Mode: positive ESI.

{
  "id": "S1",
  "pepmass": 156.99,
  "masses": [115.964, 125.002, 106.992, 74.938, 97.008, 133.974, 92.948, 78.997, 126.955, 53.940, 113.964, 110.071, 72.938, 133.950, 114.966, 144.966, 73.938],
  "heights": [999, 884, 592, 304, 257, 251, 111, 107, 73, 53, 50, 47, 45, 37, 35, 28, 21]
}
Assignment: Unassigned. tR 3.9 min.

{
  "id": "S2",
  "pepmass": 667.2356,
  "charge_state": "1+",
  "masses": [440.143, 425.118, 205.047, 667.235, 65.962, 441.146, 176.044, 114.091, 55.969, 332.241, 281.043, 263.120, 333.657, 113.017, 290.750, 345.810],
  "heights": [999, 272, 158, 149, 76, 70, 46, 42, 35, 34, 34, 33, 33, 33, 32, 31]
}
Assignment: Unassigned. tR 3.1 min.

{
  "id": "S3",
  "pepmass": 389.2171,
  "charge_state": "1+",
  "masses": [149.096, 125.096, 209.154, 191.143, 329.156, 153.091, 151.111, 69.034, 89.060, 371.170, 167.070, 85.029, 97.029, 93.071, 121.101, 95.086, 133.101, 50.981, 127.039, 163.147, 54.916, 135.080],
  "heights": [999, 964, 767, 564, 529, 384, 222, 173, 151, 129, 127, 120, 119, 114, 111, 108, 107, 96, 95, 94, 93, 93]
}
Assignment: Formula C19H32O8, ion [M+H]+. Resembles icariside B5 (CC1=CC(=O)CC(C)(C)C1(O)CCC(C)OC1OC(CO)C(O)C(O)C1O) but not peak for peak; possibly an isomer. (Lipids and lipid-like molecules > Fatty Acyls). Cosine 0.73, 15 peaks. tR 1.8 min.
Annotated peaks: 85.029 = C4H5O2+ | 93.071 = C7H9+ | 95.086 = C7H11+ | 97.029 = C5H5O2+ | 125.096 = C8H13O+ | 133.101 = C10H13+ | 135.080 = C9H11O+ | 149.096 = C10H13O+ | 151.111 = C10H15O+ | 153.091 = C9H13O2+ | 163.147 = C12H19+ | 191.143 = C13H19O+ | 209.154 = C13H21O2+

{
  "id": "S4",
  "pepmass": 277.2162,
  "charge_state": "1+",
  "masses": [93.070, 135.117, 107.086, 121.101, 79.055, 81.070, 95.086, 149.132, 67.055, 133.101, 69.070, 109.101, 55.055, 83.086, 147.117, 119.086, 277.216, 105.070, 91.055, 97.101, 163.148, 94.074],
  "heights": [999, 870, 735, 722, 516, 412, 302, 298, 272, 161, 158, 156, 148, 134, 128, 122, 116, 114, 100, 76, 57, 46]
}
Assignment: [M+H-H2O]+ of FA 18:3;O, C18H30O3; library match, given at the level the spectrum supports. Belongs to fatty acid. tR 5.3 min.
Annotated peaks: 55.055 = C4H7+ | 67.055 = C5H7+ | 69.070 = C5H9+ | 79.055 = C6H7+ | 81.070 = C6H9+ | 83.086 = C6H11+ | 91.055 = C7H7+ | 93.070 = C7H9+ | 95.086 = C7H11+ | 97.101 = C7H13+ | 105.070 = C8H9+ | 107.086 = C8H11+ | 109.101 = C8H13+ | 119.086 = C9H11+ | 133.101 = C10H13+ | 135.117 = C10H15+ | 147.117 = C11H15+ | 149.132 = C11H17+ | 163.148 = C12H19+ | 277.216 = C18H29O2+ (precursor)

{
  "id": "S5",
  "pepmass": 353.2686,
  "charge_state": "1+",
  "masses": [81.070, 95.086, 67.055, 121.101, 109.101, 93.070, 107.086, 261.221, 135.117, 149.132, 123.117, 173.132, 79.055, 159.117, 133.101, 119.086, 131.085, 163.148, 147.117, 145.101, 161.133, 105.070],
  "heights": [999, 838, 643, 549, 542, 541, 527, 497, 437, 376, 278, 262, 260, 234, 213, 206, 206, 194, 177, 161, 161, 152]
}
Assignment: Lipid MG 18:3 (C21H36O4, [M+H]+), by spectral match. tR 5.3 min.
Annotated peaks: 67.055 = C5H7+ | 79.055 = C6H7+ | 81.070 = C6H9+ | 93.070 = C7H9+ | 95.086 = C7H11+ | 105.070 = C8H9+ | 107.086 = C8H11+ | 109.101 = C8H13+ | 119.086 = C9H11+ | 123.117 = C9H15+ | 131.085 = C10H11+ | 133.101 = C10H13+ | 135.117 = C10H15+ | 145.101 = C11H13+ | 147.117 = C11H15+ | 149.132 = C11H17+ | 159.117 = C12H15+ | 161.133 = C12H17+ | 163.148 = C12H19+ | 173.132 = C13H17+ | 261.221 = C18H29O+ (loss of C3H8O3)

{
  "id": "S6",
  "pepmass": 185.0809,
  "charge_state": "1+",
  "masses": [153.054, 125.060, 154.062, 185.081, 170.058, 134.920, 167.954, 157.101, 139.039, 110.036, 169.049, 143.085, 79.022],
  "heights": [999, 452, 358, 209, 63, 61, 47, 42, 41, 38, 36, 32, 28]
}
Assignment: Neutral formula C9H12O4 ([M+H]+); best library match 3,4,5-Trimethoxyphenol, SMILES COc1cc(O)cc(OC)c1OC. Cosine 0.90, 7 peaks. tR 1.5 min.
Annotated peaks: 125.060 = C7H9O2+ (loss of C2H4O2) | 139.039 = C7H7O3+ (loss of C2H6O) | 153.054 = C8H9O3+ (loss of CH4O) | 154.062 = C8H10O3+• | 185.081 = C9H13O4+ (precursor)

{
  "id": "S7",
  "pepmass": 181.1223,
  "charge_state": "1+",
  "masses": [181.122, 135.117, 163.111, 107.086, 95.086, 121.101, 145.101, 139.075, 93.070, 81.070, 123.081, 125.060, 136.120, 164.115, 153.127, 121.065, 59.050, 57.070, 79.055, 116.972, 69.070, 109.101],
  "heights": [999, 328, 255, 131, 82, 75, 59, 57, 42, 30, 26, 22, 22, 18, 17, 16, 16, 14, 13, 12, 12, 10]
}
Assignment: C11H16O2, seen as [M+H]+. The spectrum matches Dihydroactinidiolide, CC1(C)CCCC2(C)OC(=O)C=C12 (MSI level 2). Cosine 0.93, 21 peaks. tR 3.7 min.
Annotated peaks: 57.070 = C4H9+ | 59.050 = C3H7O+ | 69.070 = C5H9+ | 79.055 = C6H7+ | 81.070 = C6H9+ | 93.070 = C7H9+ (loss of C4H8O2) | 95.086 = C7H11+ (loss of C4H6O2) | 107.086 = C8H11+ (loss of C3H6O2) | 109.101 = C8H13+ (loss of C3H4O2) | 121.065 = C8H9O+ (loss of C3H8O) | 123.081 = C8H11O+ (loss of C3H6O) | 125.060 = C7H9O2+ (loss of C4H8) | 135.117 = C10H15+ (loss of CH2O2) | 139.075 = C8H11O2+ (loss of C3H6) | 145.101 = C11H13+ (loss of 2 H2O) | 153.127 = C10H17O+ (loss of CO) | 163.111 = C11H15O+ (loss of H2O) | 181.122 = C11H17O2+ (precursor)

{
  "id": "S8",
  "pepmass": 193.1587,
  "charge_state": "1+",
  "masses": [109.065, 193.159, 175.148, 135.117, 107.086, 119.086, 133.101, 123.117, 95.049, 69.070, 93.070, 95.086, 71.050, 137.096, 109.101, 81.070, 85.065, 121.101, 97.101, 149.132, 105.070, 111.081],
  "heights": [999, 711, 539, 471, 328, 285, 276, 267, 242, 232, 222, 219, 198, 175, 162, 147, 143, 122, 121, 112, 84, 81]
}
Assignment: Not annotated. tR 5.6 min.

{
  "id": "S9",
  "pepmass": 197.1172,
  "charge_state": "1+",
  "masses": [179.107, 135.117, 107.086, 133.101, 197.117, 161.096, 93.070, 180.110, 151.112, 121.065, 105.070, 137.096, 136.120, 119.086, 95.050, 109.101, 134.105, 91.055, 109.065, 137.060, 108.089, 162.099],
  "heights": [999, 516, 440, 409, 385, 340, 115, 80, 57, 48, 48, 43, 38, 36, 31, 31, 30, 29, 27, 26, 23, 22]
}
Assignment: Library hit: Loliolide; C11H16O3; [M+H]+; C1(=O)C=C2C(C)(C)CC(O)CC2(C)O1. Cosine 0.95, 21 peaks. tR 2.1 min.
Annotated peaks: 91.055 = C7H7+ | 93.070 = C7H9+ | 95.050 = C6H7O+ | 105.070 = C8H9+ (loss of C3H8O3) | 107.086 = C8H11+ (loss of C3H6O3) | 109.065 = C7H9O+ (loss of C4H8O2) | 109.101 = C8H13+ (loss of C3H4O3) | 119.086 = C9H11+ (loss of C2H6O3) | 121.065 = C8H9O+ (loss of C3H8O2) | 133.101 = C10H13+ (loss of CH2O2 + H2O) | 135.117 = C10H15+ (loss of CH2O3) | 137.060 = C8H9O2+ (loss of C3H8O) | 137.096 = C9H13O+ (loss of C2H4O2) | 151.112 = C10H15O+ (loss of CH2O2) | 161.096 = C11H13O+ (loss of 2 H2O) | 179.107 = C11H15O2+ (loss of H2O) | 197.117 = C11H17O3+ (precursor)

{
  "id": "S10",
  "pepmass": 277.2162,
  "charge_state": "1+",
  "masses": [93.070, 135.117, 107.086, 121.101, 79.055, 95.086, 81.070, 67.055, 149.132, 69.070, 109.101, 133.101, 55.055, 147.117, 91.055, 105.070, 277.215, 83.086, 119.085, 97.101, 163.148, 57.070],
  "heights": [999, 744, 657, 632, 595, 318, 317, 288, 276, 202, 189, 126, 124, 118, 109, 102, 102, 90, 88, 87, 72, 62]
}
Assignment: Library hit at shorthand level: FA 18:3;O | C18H30O3 | [M+H-H2O]+. (fatty acid). tR 5.4 min.
Annotated peaks: 55.055 = C4H7+ | 57.070 = C4H9+ | 67.055 = C5H7+ | 69.070 = C5H9+ | 79.055 = C6H7+ | 81.070 = C6H9+ | 83.086 = C6H11+ | 91.055 = C7H7+ | 93.070 = C7H9+ | 95.086 = C7H11+ | 97.101 = C7H13+ | 105.070 = C8H9+ | 107.086 = C8H11+ | 109.101 = C8H13+ | 119.085 = C9H11+ | 133.101 = C10H13+ | 135.117 = C10H15+ | 147.117 = C11H15+ | 149.132 = C11H17+ | 163.148 = C12H19+ | 277.215 = C18H29O2+ (precursor)

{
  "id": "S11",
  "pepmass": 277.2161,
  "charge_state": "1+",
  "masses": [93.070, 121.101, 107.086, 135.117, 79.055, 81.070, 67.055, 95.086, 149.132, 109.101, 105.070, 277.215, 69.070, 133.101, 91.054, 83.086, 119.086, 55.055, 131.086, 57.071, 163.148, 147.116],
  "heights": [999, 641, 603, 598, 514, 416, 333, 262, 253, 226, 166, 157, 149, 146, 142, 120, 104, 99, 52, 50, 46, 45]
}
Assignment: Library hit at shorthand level: FA 18:3;O | C18H30O3 | [M+H-H2O]+. Class: fatty acid. tR 5.5 min.
Annotated peaks: 55.055 = C4H7+ | 57.071 = C4H9+ | 67.055 = C5H7+ | 69.070 = C5H9+ | 79.055 = C6H7+ | 81.070 = C6H9+ | 83.086 = C6H11+ | 91.054 = C7H7+ | 93.070 = C7H9+ | 95.086 = C7H11+ | 105.070 = C8H9+ | 107.086 = C8H11+ | 109.101 = C8H13+ | 119.086 = C9H11+ | 131.086 = C10H11+ | 133.101 = C10H13+ | 135.117 = C10H15+ | 147.116 = C11H15+ | 149.132 = C11H17+ | 163.148 = C12H19+ | 277.215 = C18H29O2+ (precursor)

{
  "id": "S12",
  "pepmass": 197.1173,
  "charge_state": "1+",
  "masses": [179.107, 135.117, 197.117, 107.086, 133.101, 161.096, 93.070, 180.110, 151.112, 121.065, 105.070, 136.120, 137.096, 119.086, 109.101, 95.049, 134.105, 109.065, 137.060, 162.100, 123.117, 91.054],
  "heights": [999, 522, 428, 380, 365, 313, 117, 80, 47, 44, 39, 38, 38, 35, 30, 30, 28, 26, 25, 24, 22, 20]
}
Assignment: [M+H]+, C11H16O3, CC1(C)CC(O)CC2(C)OC(=O)C=C12, Loliolide [level 2]. Compound class: Organoheterocyclic compounds / Benzofurans. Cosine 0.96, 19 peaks. tR 2.3 min.
Annotated peaks: 91.054 = C7H7+ | 93.070 = C7H9+ | 95.049 = C6H7O+ | 105.070 = C8H9+ (loss of C3H8O3) | 107.086 = C8H11+ (loss of C3H6O3) | 109.065 = C7H9O+ (loss of C4H8O2) | 109.101 = C8H13+ (loss of C3H4O3) | 119.086 = C9H11+ (loss of C2H6O3) | 121.065 = C8H9O+ (loss of C3H8O2) | 123.117 = C9H15+ (loss of C2H2O3) | 133.101 = C10H13+ (loss of CH2O2 + H2O) | 135.117 = C10H15+ (loss of CH2O3) | 137.060 = C8H9O2+ (loss of C3H8O) | 137.096 = C9H13O+ (loss of C2H4O2) | 151.112 = C10H15O+ (loss of CH2O2) | 161.096 = C11H13O+ (loss of 2 H2O) | 179.107 = C11H15O2+ (loss of H2O) | 197.117 = C11H17O3+ (precursor)

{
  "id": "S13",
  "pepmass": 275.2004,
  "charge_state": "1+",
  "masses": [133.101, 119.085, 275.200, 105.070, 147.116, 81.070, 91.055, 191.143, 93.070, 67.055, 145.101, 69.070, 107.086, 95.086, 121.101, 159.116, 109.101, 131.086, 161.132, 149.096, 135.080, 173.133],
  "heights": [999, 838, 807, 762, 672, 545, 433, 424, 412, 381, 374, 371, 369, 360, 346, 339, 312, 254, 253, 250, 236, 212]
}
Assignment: C18H28O3, seen as [M+H-H2O]+: FA 18:4;O. The places of the oxygens and of any double bond are not determined. (fatty acid). tR 4.7 min.
Annotated peaks: 67.055 = C5H7+ | 69.070 = C5H9+ | 81.070 = C6H9+ | 91.055 = C7H7+ | 93.070 = C7H9+ | 95.086 = C7H11+ | 105.070 = C8H9+ | 107.086 = C8H11+ | 109.101 = C8H13+ | 119.085 = C9H11+ | 131.086 = C10H11+ | 133.101 = C10H13+ | 135.080 = C9H11O+ | 145.101 = C11H13+ | 147.116 = C11H15+ | 149.096 = C10H13O+ | 159.116 = C12H15+ | 161.132 = C12H17+ | 173.133 = C13H17+ | 275.200 = C18H27O2+ (precursor)

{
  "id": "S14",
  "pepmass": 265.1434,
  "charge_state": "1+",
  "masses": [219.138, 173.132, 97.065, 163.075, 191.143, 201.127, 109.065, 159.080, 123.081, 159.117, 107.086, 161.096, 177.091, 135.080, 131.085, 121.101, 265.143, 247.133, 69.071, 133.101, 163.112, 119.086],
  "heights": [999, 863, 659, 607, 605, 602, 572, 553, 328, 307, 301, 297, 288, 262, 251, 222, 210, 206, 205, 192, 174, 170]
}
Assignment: Level 3: C15H20O4 | [M+H]+ | CC(C(=O)O)=C1CCC2(C)CCC(=O)C(C)C2C1=O or isomer. tR 2.1 min.
Annotated peaks: 69.071 = C5H9+ | 97.065 = C6H9O+ | 107.086 = C8H11+ | 109.065 = C7H9O+ | 119.086 = C9H11+ | 123.081 = C8H11O+ | 131.085 = C10H11+ | 133.101 = C10H13+ | 135.080 = C9H11O+ | 159.080 = C11H11O+ | 159.117 = C12H15+ | 161.096 = C11H13O+ | 163.112 = C11H15O+ | 173.132 = C13H17+ (loss of C2H4O4) | 177.091 = C11H13O2+ (loss of C4H8O2) | 191.143 = C13H19O+ (loss of C2H2O3) | 201.127 = C14H17O+ (loss of CH2O2 + H2O) | 219.138 = C14H19O2+ (loss of CH2O2) | 247.133 = C15H19O3+ (loss of H2O) | 265.143 = C15H21O4+ (precursor)

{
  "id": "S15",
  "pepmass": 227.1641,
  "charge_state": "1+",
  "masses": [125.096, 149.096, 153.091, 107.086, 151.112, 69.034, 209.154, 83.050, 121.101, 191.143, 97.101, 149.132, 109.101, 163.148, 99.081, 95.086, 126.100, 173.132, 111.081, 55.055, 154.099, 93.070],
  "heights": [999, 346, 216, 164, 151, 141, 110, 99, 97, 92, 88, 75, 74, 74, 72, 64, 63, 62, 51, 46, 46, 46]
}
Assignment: Formula C13H22O3, ion [M+H]+. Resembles 9-Epiblumenol B (CC1=CC(=O)CC(C)(C)C1(O)CCC(C)O) but not peak for peak; possibly an isomer. Class: Lipids and lipid-like molecules > Prenol lipids. tR 1.7 min.
Annotated peaks: 83.050 = C5H7O+ | 93.070 = C7H9+ | 97.101 = C7H13+ | 107.086 = C8H11+ | 109.101 = C8H13+ | 111.081 = C7H11O+ | 125.096 = C8H13O+ | 149.096 = C10H13O+ (loss of C3H10O2) | 149.132 = C11H17+ (loss of C2H6O3) | 151.112 = C10H15O+ (loss of C3H8O2) | 153.091 = C9H13O2+ (loss of C4H10O) | 163.148 = C12H19+ (loss of CH2O2 + H2O) | 173.132 = C13H17+ (loss of 3 H2O) | 191.143 = C13H19O+ (loss of 2 H2O) | 209.154 = C13H21O2+ (loss of H2O)

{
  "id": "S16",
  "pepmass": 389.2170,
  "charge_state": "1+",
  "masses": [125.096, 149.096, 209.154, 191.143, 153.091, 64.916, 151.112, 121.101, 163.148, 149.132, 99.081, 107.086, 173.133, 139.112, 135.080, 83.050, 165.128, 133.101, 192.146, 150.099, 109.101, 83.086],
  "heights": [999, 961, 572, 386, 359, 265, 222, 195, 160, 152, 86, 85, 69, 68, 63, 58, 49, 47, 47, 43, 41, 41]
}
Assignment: icariside B5, C19H32O8, [M+H]+, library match (level 2). SMILES C(CC1(O)C(C)=CC(=O)CC1(C)C)C(C)OC1OC(CO)C(O)C(O)C1O Stereochemistry is not determined. Belongs to Fatty Acyls. tR 1.7 min.
Annotated peaks: 83.050 = C5H7O+ | 83.086 = C6H11+ | 99.081 = C6H11O+ | 107.086 = C8H11+ | 109.101 = C8H13+ | 125.096 = C8H13O+ | 133.101 = C10H13+ | 135.080 = C9H11O+ | 139.112 = C9H15O+ | 149.096 = C10H13O+ | 149.132 = C11H17+ | 151.112 = C10H15O+ | 153.091 = C9H13O2+ | 163.148 = C12H19+ | 165.128 = C11H17O+ | 173.133 = C13H17+ | 191.143 = C13H19O+ | 209.154 = C13H21O2+

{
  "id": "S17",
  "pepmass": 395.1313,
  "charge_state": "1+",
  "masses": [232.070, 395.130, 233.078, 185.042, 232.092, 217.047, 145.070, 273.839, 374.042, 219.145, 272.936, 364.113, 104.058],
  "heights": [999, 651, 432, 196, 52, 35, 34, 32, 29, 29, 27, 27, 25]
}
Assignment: Level 2: Syringin | C17H24O9 | [M+Na]+ | COc1cc(C=CCO)cc(OC)c1OC1OC(CO)C(O)C(O)C1O A positional isomer or stereoisomer could give the same spectrum. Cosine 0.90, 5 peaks. tR 1.5 min.
Annotated peaks: 185.042 = C6H10NaO5+ | 217.047 = C10H10NaO4+ | 232.070 = C11H13NaO4+• | 233.078 = C11H14NaO4+ | 395.130 = C17H24NaO9+ (precursor)

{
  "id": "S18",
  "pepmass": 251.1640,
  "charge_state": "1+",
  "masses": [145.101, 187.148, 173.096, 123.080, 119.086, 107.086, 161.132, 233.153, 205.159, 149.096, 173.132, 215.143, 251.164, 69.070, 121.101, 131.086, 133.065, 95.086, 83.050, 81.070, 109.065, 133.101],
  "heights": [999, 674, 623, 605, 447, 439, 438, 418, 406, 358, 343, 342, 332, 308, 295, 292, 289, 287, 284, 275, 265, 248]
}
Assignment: C15H22O3, [M+H]+: 6,7-bis(hydroxymethyl)-4,9a-dimethyl-2,7,8,9-tetrahydro-1H-benzo[7]annulen-3-one or an isomer (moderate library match). CC1=C2C=C(CO)C(CO)CCC2(C)CCC1=O. tR 2.0 min.
Annotated peaks: 81.070 = C6H9+ | 95.086 = C7H11+ | 107.086 = C8H11+ | 109.065 = C7H9O+ | 119.086 = C9H11+ | 123.080 = C8H11O+ | 131.086 = C10H11+ | 133.101 = C10H13+ | 145.101 = C11H13+ | 161.132 = C12H17+ (loss of C3H6O3) | 173.096 = C12H13O+ (loss of C3H10O2) | 173.132 = C13H17+ (loss of C2H6O3) | 187.148 = C14H19+ (loss of CH2O2 + H2O) | 205.159 = C14H21O+ (loss of CH2O2) | 215.143 = C15H19O+ (loss of 2 H2O) | 233.153 = C15H21O2+ (loss of H2O) | 251.164 = C15H23O3+ (precursor)

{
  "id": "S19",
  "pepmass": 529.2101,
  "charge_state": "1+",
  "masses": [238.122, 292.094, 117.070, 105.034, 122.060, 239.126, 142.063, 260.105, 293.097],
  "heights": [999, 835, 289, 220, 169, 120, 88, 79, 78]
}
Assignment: Level 3: C32H30N2O4 | [M+Na]+ | Asperphenamate or isomer | c1ccccc1C(=O)NC(COC(=O)C(Cc1ccccc1)NC(=O)c1ccccc1)Cc1ccccc1. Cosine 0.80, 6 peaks. tR 5.4 min.
Annotated peaks: 105.034 = C7H5O+ | 117.070 = C9H9+ | 122.060 = C7H8NO+ | 238.122 = C16H16NO+ | 260.105 = C16H15NNaO+ | 292.094 = C16H15NNaO3+

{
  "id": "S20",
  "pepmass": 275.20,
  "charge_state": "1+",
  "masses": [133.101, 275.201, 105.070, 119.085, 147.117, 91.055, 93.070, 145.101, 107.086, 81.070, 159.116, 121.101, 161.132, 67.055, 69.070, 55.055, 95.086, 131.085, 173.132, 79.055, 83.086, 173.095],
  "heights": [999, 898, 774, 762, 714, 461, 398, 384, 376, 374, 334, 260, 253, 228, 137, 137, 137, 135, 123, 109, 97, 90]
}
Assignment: [M+H-H2O]+ of FA 18:4;O, C18H28O3; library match, given at the level the spectrum supports. tR 5.5 min.
Annotated peaks: 55.055 = C4H7+ | 67.055 = C5H7+ | 69.070 = C5H9+ | 79.055 = C6H7+ | 81.070 = C6H9+ | 83.086 = C6H11+ | 91.055 = C7H7+ | 93.070 = C7H9+ | 95.086 = C7H11+ | 105.070 = C8H9+ | 107.086 = C8H11+ | 119.085 = C9H11+ | 131.085 = C10H11+ | 133.101 = C10H13+ | 145.101 = C11H13+ | 147.117 = C11H15+ | 159.116 = C12H15+ | 161.132 = C12H17+ | 173.132 = C13H17+ | 275.201 = C18H27O2+ (precursor)

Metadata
Organism: Euphorbiaceae
Mass spectrometer: Q-Exactive Plus
Preparation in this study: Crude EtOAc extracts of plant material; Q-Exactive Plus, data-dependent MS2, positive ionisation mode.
Material: plant crude extract
Method: Q-Exactive Plus, ddMS2, positive mode
Setting: New Caledonia
Extract: ethyl acetate
Study: New Caledonian Euphorbiaceae part1
Tags: euphorbiaceae, new-caledonia
